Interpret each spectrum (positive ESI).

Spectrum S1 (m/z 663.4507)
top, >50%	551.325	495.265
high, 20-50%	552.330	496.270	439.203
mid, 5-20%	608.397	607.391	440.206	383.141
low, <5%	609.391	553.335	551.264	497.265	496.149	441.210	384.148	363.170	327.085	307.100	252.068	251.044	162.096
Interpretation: Neutral formula C42H63O4P ([M+H]+); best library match Tris(2,4-di-tert-butylphenyl)phosphate, SMILES CC(C)(C)c1ccc(OP(=O)(Oc2ccc(C(C)(C)C)cc2C(C)(C)C)Oc2ccc(C(C)(C)C)cc2C(C)(C)C)c(C(C)(C)C)c1. RT = 614 s.
Peak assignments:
383.141 C22H24O4P+
439.203 C26H32O4P+
495.265 C30H40O4P+
551.325 C34H48O4P+
607.391 C38H56O4P+ (C4H8 lost)

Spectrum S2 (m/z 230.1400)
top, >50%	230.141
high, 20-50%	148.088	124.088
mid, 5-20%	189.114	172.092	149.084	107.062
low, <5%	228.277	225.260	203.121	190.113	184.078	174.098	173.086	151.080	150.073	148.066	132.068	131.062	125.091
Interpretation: The ion is C12H16N5+. (p = 1.00). RT = 737 s.
Peak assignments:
107.062 C6H7N2+
124.088 C6H10N3+
131.062 C8H7N2+ (C4H9N3 lost)
148.088 C8H10N3+ (C4H6N2 lost)
149.084 C7H9N4+ (C5H7N lost)
189.114 C10H13N4+ (C2H3N lost)
230.141 precursor

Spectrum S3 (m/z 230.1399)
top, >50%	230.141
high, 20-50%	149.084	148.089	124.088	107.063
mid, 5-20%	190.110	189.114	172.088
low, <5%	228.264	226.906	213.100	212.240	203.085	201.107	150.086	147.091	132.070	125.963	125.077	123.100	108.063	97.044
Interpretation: The ion is C12H16N5+. (p = 1.00). RT = 738 s.
Peak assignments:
124.088 C6H10N3+
147.091 C9H11N2+ (C3H5N3 lost)
149.084 C7H9N4+ (C5H7N lost)
172.088 C10H10N3+ (C2H6N2 lost)
189.114 C10H13N4+ (C2H3N lost)
190.110 C9H12N5+ (C3H4 lost)
230.141 precursor

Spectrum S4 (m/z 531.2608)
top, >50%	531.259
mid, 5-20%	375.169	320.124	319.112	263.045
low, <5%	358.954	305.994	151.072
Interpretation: Formula only (level 4): C33H33F3N2O, [M+H]+. RT = 414 s.
Peak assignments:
151.072 C7H10F3+
263.045 C13H6F3N2O+
319.112 C24H15O+
531.259 precursor

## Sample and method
MS platform: maXis
Run type: blank
Project: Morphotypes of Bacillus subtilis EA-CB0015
